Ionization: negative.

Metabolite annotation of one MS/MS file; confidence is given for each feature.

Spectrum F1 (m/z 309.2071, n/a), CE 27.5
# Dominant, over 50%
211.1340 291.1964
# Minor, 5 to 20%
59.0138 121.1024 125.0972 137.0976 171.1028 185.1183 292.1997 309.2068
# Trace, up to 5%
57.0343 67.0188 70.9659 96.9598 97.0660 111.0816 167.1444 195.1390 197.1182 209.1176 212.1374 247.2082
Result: Ion formula C18H29O4-; adduct and structure open. Class: Fatty Acyls.
Peak assignments: 59.0138 C2H3O2-; 111.0816 C7H11O-; 121.1024 C9H13-; 125.0972 C8H13O-; 137.0976 C9H13O-; 171.1028 C9H15O3-; 185.1183 C10H17O3-; 211.1340 C12H19O3-; 291.1964 C18H27O3-; 309.2068 precursor

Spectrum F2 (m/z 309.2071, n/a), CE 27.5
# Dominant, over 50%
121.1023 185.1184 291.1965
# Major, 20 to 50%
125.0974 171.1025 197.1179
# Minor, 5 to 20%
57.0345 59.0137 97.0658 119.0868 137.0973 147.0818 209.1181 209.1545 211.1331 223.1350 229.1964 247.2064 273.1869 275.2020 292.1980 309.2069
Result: Ion formula C18H29O4-; adduct and structure open. Class: Fatty Acyls.
Peak assignments: 57.0345 C3H5O-; 59.0137 C2H3O2-; 97.0658 C6H9O-; 119.0868 C9H11-; 121.1023 C9H13-; 125.0974 C8H13O-; 137.0973 C9H13O-; 147.0818 C10H11O-; 171.1025 C9H15O3-; 185.1184 C10H17O3-; 197.1179 C11H17O3-; 209.1181 C12H17O3-; 209.1545 C13H21O2-; 223.1350 C13H19O3-; 229.1964 C17H25-; 247.2064 C17H27O-; 273.1869 C18H25O2-; 291.1965 C18H27O3-; 309.2069 precursor

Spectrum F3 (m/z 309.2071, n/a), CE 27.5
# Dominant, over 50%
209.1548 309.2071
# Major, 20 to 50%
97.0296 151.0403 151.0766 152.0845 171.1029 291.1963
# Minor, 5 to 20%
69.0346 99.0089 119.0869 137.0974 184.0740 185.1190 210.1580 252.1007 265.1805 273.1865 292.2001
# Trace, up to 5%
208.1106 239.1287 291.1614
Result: Ion formula C18H29O4-; adduct and structure open.
Peak assignments: 69.0346 C4H5O-; 97.0296 C5H5O2-; 99.0089 C4H3O3-; 119.0869 C9H11-; 137.0974 C9H13O-; 151.0403 C8H7O3-; 151.0766 C9H11O2-; 152.0845 C9H12O2-•; 171.1029 C9H15O3-; 184.0740 C9H12O4-•; 185.1190 C10H17O3-; 209.1548 C13H21O2-; 239.1287 C13H19O4-; 265.1805 C16H25O3-; 273.1865 C18H25O2-; 291.1963 C18H27O3-; 309.2071 precursor

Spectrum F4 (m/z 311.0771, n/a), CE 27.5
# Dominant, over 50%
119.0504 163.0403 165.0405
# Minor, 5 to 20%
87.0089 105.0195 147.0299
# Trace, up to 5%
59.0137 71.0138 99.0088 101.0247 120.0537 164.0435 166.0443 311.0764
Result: Ion C14H15O8-, likely [M-H]- of C14H16O8; structure open.
Peak assignments: 87.0089 C3H3O3-; 105.0195 C3H5O4-; 119.0504 C8H7O-; 147.0299 C5H7O5-; 163.0403 C9H7O3-; 165.0405 C5H9O6-; 311.0764 precursor

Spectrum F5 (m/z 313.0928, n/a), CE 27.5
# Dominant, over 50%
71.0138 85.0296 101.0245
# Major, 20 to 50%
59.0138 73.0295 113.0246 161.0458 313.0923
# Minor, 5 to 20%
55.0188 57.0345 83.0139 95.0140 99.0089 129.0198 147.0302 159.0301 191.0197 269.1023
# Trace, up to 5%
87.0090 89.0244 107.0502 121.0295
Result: Ion C14H17O8-, likely [M-H]- of C14H18O8; structure open.
Chance of each structure: 0.48 Mandelic acid O-Glucopyranoside, O=C(O)C(OC1OC(CO)C(O)C(O)C1O)c1ccccc1 as [M-H]-; 0.04 O=C(O)Cc1ccc(OC2OC(CO)C(O)C(O)C2O)cc1 as [M-H]-; 0.03 OCC1OC2OC(c3ccccc3)OC2C(O)C1O as [M+HCOO]-; 0.45 none of these
Peak assignments: 55.0188 C3H3O-; 57.0345 C3H5O-; 59.0138 C2H3O2-; 71.0138 C3H3O2-; 73.0295 C3H5O2-; 83.0139 C4H3O2-; 85.0296 C4H5O2-; 87.0090 C3H3O3-; 89.0244 C3H5O3-; 95.0140 C5H3O2-; 99.0089 C4H3O3-; 101.0245 C4H5O3-; 113.0246 C5H5O3-; 121.0295 C7H5O2-; 129.0198 C5H5O4-; 147.0302 C5H7O5-; 159.0301 C6H7O5-; 161.0458 C6H9O5-; 191.0197 C6H7O7-; 269.1023 C13H17O6-; 313.0923 precursor

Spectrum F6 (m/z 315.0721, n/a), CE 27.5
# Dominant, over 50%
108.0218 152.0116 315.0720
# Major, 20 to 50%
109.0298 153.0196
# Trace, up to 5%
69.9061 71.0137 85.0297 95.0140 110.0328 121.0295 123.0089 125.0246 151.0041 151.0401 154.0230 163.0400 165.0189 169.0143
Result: Ion C13H15O9-, likely [M-H]- of C13H16O9; structure open. Class: Organooxygen compounds.
Chance of each structure for C13H16O9 [M-H]-: 0.15 gentisic acid 5-O-beta-glucoside, O=C(O)c1cc(OC2OC(CO)C(O)C(O)C2O)ccc1O; 0.04 Protocatechuic acid 4-O-beta-glucoside, O=C(O)c1ccc(OC2OC(CO)C(O)C(O)C2O)c(O)c1; 0.03 2,3-dihydroxybenzoic acid 3-O-glucoside, O=C(O)c1cccc(OC2OC(CO)C(O)C(O)C2O)c1O; 0.03 2,5-dihydroxybenzoic acid 2-O-glucoside, O=C(O)c1cc(O)ccc1OC1OC(CO)C(O)C(O)C1O; 0.75 none of these
Peak assignments: 108.0218 C6H4O2-•; 109.0298 C6H5O2-; 152.0116 C7H4O4-•; 153.0196 C7H5O4-; 315.0720 precursor

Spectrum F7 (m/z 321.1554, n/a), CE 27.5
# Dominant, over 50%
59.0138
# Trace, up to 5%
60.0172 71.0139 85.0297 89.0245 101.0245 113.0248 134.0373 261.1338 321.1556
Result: Ion C14H25O8-, likely [M-H]- of C14H26O8; structure open.
Peak assignments: 59.0138 C2H3O2-; 261.1338 C12H21O6-; 321.1556 precursor

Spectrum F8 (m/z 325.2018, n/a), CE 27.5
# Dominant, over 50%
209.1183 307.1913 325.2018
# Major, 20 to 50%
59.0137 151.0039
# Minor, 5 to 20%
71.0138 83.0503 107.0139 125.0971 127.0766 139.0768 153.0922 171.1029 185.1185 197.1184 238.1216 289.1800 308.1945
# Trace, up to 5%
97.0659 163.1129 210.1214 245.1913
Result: Ion C18H29O5-, likely [M-H]- of C18H30O5; structure open.
Peak assignments: 59.0137 C2H3O2-; 71.0138 C3H3O2-; 83.0503 C5H7O-; 97.0659 C6H9O-; 125.0971 C8H13O-; 127.0766 C7H11O2-; 139.0768 C8H11O2-; 153.0922 C9H13O2-; 171.1029 C9H15O3-; 185.1185 C10H17O3-; 197.1184 C11H17O3-; 209.1183 C12H17O3-; 307.1913 C18H27O4-; 325.2018 precursor

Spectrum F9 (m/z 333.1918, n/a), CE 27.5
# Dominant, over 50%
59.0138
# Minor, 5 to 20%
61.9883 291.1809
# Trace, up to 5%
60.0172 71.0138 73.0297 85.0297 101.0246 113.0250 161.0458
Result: Ion formula C16H29O7-; adduct and structure open. Class: Fatty Acyls.
Peak assignments: 59.0138 C2H3O2-; 101.0246 C4H5O3-; 291.1809 C14H27O6-

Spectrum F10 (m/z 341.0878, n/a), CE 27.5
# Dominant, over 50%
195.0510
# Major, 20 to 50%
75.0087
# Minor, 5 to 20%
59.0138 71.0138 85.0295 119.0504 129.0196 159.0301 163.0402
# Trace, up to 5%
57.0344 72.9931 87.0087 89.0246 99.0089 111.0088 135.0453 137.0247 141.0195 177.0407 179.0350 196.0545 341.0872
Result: Ion C15H17O9-, likely [M-H]- of C15H18O9; structure open.
Chance of each structure for C15H18O9 [M-H]-: 0.12 O=C(C=Cc1ccc(O)cc1)OC(C(=O)O)C(O)C(O)C(O)CO (in silico); 0.03 O=C(C=Cc1ccc(O)cc1)OCC(O)C(O)C(O)C(O)C(=O)O (in silico); 0.85 none of these
Peak assignments: 59.0138 C2H3O2-; 71.0138 C3H3O2-; 75.0087 C2H3O3-; 85.0295 C4H5O2-; 89.0246 C3H5O3-; 99.0089 C4H3O3-; 119.0504 C8H7O-; 129.0196 C5H5O4-; 159.0301 C6H7O5-; 163.0402 C9H7O3-; 179.0350 C9H7O4-; 195.0510 C6H11O7-; 341.0872 precursor

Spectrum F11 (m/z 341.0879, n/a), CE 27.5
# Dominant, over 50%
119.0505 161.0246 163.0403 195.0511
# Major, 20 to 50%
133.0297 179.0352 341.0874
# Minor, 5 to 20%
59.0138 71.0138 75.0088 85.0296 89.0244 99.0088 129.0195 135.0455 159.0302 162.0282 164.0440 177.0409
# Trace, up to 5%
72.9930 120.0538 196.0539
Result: Ion C15H17O9-, likely [M-H]- of C15H18O9; structure open.
Chance of each structure for C15H18O9 [M-H]-: 0.12 O=C(C=Cc1ccc(O)cc1)OC(C(=O)O)C(O)C(O)C(O)CO (in silico); 0.03 O=C(C=Cc1ccc(O)cc1)OCC(O)C(O)C(O)C(O)C(=O)O (in silico); 0.85 none of these
Peak assignments: 59.0138 C2H3O2-; 71.0138 C3H3O2-; 72.9930 C2HO3-; 75.0088 C2H3O3-; 85.0296 C4H5O2-; 89.0244 C3H5O3-; 99.0088 C4H3O3-; 119.0505 C8H7O-; 129.0195 C5H5O4-; 133.0297 C8H5O2-; 135.0455 C8H7O2-; 159.0302 C6H7O5-; 161.0246 C9H5O3-; 163.0403 C9H7O3-; 177.0409 C6H9O6-; 179.0352 C9H7O4-; 195.0511 C6H11O7-; 341.0874 precursor

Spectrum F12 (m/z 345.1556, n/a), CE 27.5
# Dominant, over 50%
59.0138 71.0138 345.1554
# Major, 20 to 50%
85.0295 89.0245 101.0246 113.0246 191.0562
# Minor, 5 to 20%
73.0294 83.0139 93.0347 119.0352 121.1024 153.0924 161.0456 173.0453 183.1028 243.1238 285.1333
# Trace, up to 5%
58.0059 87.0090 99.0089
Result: Ion C16H25O8-, likely [M-H]- of C16H26O8; structure open.
Peak assignments: 59.0138 C2H3O2-; 71.0138 C3H3O2-; 73.0294 C3H5O2-; 83.0139 C4H3O2-; 85.0295 C4H5O2-; 87.0090 C3H3O3-; 89.0245 C3H5O3-; 93.0347 C6H5O-; 99.0089 C4H3O3-; 101.0246 C4H5O3-; 113.0246 C5H5O3-; 119.0352 C4H7O4-; 121.1024 C9H13-; 153.0924 C9H13O2-; 161.0456 C6H9O5-; 173.0453 C7H9O5-; 183.1028 C10H15O3-; 191.0562 C7H11O6-; 243.1238 C12H19O5-; 345.1554 precursor

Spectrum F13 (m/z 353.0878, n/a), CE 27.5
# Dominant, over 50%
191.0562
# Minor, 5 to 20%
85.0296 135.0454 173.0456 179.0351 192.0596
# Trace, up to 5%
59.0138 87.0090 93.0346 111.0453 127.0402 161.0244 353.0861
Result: [M-H]- of C16H18O9: Chlorogenic Acid, O=C(C=Cc1ccc(O)c(O)c1)OC1CC(O)(C(=O)O)CC(O)C1O. Class: Organooxygen compounds.
Chance of each structure for C16H18O9 [M-H]-: 0.90 Chlorogenic Acid, O=C(C=Cc1ccc(O)c(O)c1)OC1CC(O)(C(=O)O)CC(O)C1O; 0.10 none of these
Peak assignments: 85.0296 C4H5O2-; 93.0346 C6H5O-; 135.0454 C8H7O2- (piece *C=Cc1ccc(O)c(O)c1); 173.0456 C7H9O5- (piece *C1CC(O)(C(=O)O)CC(O)C1O); 179.0351 C9H7O4- caffeate; 191.0562 C7H11O6- quinate; 353.0861 precursor

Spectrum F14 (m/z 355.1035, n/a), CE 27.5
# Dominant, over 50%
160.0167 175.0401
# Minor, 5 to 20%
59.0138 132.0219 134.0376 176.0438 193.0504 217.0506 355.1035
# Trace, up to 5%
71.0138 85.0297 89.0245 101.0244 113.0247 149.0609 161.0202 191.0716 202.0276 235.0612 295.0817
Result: Ion C16H19O9-, likely [M-H]- of C16H20O9; structure open. Class: Cinnamic acids and derivatives.
Chance of each structure for C16H20O9 [M-H]-: 0.47 COc1cc(C=CC(=O)OC2C(O)OC(CO)C(O)C2O)ccc1O; 0.04 HY-N2723, COc1cc(C=CC(=O)OCC2OC(O)C(O)C(O)C2O)ccc1O; 0.04 Feruloyl Hexoside, COc1cc(C=CC(=O)OC2OC(CO)C(O)C(O)C2O)ccc1O; 0.45 none of these
Peak assignments: 59.0138 C2H3O2-; 71.0138 C3H3O2-; 175.0401 C10H7O3-; 193.0504 C10H9O4-; 217.0506 C12H9O4-; 355.1035 precursor

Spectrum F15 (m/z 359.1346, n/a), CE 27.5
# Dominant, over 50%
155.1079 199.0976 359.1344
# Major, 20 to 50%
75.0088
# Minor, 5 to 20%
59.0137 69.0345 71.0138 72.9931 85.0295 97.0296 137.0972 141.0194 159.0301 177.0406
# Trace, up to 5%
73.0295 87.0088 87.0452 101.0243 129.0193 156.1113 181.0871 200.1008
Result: Ion C16H23O9-, likely [M-H]- of C16H24O9; structure open.
Peak assignments: 59.0137 C2H3O2-; 69.0345 C4H5O-; 71.0138 C3H3O2-; 72.9931 C2HO3-; 75.0088 C2H3O3-; 85.0295 C4H5O2-; 97.0296 C5H5O2-; 137.0972 C9H13O-; 141.0194 C6H5O4-; 155.1079 C9H15O2-; 159.0301 C6H7O5-; 177.0406 C6H9O6-; 199.0976 C10H15O4-; 359.1344 precursor

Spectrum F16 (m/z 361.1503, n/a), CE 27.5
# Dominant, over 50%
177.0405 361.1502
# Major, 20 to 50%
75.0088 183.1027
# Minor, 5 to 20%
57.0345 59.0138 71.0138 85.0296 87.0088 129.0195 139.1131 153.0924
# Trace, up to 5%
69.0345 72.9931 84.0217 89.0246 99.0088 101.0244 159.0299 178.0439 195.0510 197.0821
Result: Ion formula C16H25O9-; adduct and structure open.
Peak assignments: 57.0345 C3H5O-; 59.0138 C2H3O2-; 69.0345 C4H5O-; 71.0138 C3H3O2-; 72.9931 C2HO3-; 75.0088 C2H3O3-; 85.0296 C4H5O2-; 87.0088 C3H3O3-; 89.0246 C3H5O3-; 99.0088 C4H3O3-; 129.0195 C5H5O4-; 139.1131 C9H15O-; 153.0924 C9H13O2-; 159.0299 C6H7O5-; 177.0405 C6H9O6-; 183.1027 C10H15O3-; 361.1502 precursor

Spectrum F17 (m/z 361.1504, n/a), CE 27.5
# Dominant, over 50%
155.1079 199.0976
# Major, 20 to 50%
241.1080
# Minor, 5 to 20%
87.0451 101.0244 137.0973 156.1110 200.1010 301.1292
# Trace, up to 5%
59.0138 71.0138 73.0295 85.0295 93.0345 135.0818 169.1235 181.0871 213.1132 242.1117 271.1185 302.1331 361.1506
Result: Ion formula C16H25O9-; adduct and structure open.
Peak assignments: 59.0138 C2H3O2-; 71.0138 C3H3O2-; 73.0295 C3H5O2-; 87.0451 C4H7O2-; 101.0244 C4H5O3-; 137.0973 C9H13O-; 155.1079 C9H15O2-; 181.0871 C10H13O3-; 199.0976 C10H15O4-; 213.1132 C11H17O4-; 241.1080 C12H17O5-; 301.1292 C14H21O7-; 361.1506 precursor

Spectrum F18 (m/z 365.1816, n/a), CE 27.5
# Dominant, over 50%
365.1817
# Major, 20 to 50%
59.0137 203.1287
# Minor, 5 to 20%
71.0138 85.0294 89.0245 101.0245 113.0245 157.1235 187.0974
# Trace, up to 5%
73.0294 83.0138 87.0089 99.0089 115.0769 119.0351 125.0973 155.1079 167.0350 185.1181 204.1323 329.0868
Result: Ion formula C16H29O9-; adduct and structure open.
Peak assignments: 59.0137 C2H3O2-; 71.0138 C3H3O2-; 73.0294 C3H5O2-; 83.0138 C4H3O2-; 85.0294 C4H5O2-; 89.0245 C3H5O3-; 99.0089 C4H3O3-; 101.0245 C4H5O3-; 113.0245 C5H5O3-; 115.0769 C6H11O2-; 119.0351 C4H7O4-; 125.0973 C8H13O-; 155.1079 C9H15O2-; 157.1235 C9H17O2-; 167.0350 C8H7O4-; 185.1181 C10H17O3-; 187.0974 C9H15O4-; 203.1287 C10H19O4-; 365.1817 precursor

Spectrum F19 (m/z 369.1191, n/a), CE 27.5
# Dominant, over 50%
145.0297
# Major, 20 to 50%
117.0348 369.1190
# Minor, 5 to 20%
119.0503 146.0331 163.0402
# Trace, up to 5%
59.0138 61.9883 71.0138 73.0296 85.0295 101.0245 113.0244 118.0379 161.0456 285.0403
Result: Ion C17H21O9-, likely [M-H]- of C17H22O9; structure open. Class: Cinnamic acids and derivatives.
Peak assignments: 71.0138 C3H3O2-; 101.0245 C4H5O3-; 117.0348 C8H5O-; 119.0503 C8H7O-; 145.0297 C9H5O2-; 163.0402 C9H7O3-; 369.1190 precursor

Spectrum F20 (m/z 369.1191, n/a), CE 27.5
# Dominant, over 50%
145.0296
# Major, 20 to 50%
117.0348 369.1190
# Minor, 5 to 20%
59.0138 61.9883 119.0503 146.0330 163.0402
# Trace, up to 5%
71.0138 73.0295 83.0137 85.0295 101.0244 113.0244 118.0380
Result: Ion C17H21O9-, likely [M-H]- of C17H22O9; structure open. Class: Cinnamic acids and derivatives.
Peak assignments: 59.0138 C2H3O2-; 117.0348 C8H5O-; 119.0503 C8H7O-; 145.0296 C9H5O2-; 163.0402 C9H7O3-; 369.1190 precursor

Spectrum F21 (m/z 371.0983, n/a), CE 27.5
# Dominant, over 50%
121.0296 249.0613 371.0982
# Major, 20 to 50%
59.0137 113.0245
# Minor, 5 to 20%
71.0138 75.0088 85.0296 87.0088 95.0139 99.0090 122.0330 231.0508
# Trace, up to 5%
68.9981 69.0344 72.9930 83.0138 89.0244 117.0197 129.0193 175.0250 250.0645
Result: 6-(3-benzoyloxy-2-hydroxypropoxy)-3,4,5-trihydroxyoxane-2-carboxylic acid, C16H20O10, [M-H]-, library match (level 2). SMILES O=C(OCC(O)COC1OC(C(=O)O)C(O)C(O)C1O)c1ccccc1 A positional isomer or stereoisomer could give the same spectrum.
Peak assignments: 59.0137 C2H3O2-; 68.9981 C3HO2-; 69.0344 C4H5O-; 71.0138 C3H3O2-; 72.9930 C2HO3-; 75.0088 C2H3O3-; 83.0138 C4H3O2-; 85.0296 C4H5O2-; 87.0088 C3H3O3-; 89.0244 C3H5O3-; 95.0139 C5H3O2-; 99.0090 C4H3O3-; 113.0245 C5H5O3-; 117.0197 C4H5O4-; 121.0296 C7H5O2-; 129.0193 C5H5O4-; 175.0250 C6H7O6-; 231.0508 C9H11O7-; 249.0613 C9H13O8-; 371.0982 precursor

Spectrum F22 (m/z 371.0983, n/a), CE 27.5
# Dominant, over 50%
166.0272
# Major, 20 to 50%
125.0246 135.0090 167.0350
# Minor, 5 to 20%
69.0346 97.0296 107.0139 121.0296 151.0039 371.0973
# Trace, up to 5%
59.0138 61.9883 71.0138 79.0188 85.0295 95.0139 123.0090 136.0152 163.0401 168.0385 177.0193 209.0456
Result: Ion C16H19O10-, likely [M-H]- of C16H20O10; structure open. Class: Organooxygen compounds.
Chance of each structure for C16H20O10 [M-H]-: 0.13 COC(=O)c1cc(OC2OC(COC(C)=O)C(O)C(O)C2O)ccc1O (in silico); 0.04 COC(=O)c1cc(O)ccc1OC1OC(COC(C)=O)C(O)C(O)C1O (in silico); 0.83 none of these
Peak assignments: 59.0138 C2H3O2-; 69.0346 C4H5O-; 85.0295 C4H5O2-; 97.0296 C5H5O2-; 121.0296 C7H5O2-; 125.0246 C6H5O3-; 166.0272 C8H6O4-•; 167.0350 C8H7O4-; 209.0456 C10H9O5-; 371.0973 precursor

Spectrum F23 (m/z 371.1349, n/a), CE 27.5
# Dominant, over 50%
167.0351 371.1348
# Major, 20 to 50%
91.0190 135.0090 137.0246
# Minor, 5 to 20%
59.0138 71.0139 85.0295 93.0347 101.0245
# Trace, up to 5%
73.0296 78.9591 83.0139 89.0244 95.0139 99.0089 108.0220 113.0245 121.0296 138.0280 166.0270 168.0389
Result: Ion C17H23O9-, likely [M-H]- of C17H24O9; structure open.
Peak assignments: 59.0138 C2H3O2-; 71.0139 C3H3O2-; 85.0295 C4H5O2-; 93.0347 C6H5O-; 101.0245 C4H5O3-; 113.0245 C5H5O3-; 121.0296 C7H5O2-; 137.0246 C7H5O3-; 167.0351 C8H7O4-; 371.1348 precursor

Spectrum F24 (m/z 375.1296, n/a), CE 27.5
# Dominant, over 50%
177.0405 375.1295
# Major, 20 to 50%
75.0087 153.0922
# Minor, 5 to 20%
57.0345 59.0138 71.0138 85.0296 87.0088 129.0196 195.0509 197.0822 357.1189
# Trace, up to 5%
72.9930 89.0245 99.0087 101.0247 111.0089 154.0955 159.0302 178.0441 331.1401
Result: Ion C16H23O10-, likely [M-H]- of C16H24O10; structure open.
Peak assignments: 57.0345 C3H5O-; 59.0138 C2H3O2-; 71.0138 C3H3O2-; 72.9930 C2HO3-; 75.0087 C2H3O3-; 85.0296 C4H5O2-; 87.0088 C3H3O3-; 89.0245 C3H5O3-; 99.0087 C4H3O3-; 129.0196 C5H5O4-; 153.0922 C9H13O2-; 159.0302 C6H7O5-; 177.0405 C6H9O6-; 195.0509 C6H11O7-; 197.0822 C10H13O4-; 331.1401 C15H23O8-; 357.1189 C16H21O9-; 375.1295 precursor

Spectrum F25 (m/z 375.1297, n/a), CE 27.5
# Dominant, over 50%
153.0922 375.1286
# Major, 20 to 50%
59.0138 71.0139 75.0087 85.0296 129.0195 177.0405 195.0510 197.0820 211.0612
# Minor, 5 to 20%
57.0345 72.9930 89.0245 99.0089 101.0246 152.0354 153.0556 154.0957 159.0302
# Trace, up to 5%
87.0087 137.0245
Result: Ion formula C16H23O10-; adduct and structure open.
Peak assignments: 57.0345 C3H5O-; 59.0138 C2H3O2-; 71.0139 C3H3O2-; 72.9930 C2HO3-; 75.0087 C2H3O3-; 85.0296 C4H5O2-; 87.0087 C3H3O3-; 89.0245 C3H5O3-; 99.0089 C4H3O3-; 101.0246 C4H5O3-; 129.0195 C5H5O4-; 137.0245 C7H5O3-; 153.0556 C8H9O3-; 153.0922 C9H13O2-; 159.0302 C6H7O5-; 177.0405 C6H9O6-; 195.0510 C6H11O7-; 197.0820 C10H13O4-; 211.0612 C10H11O5-; 375.1286 precursor
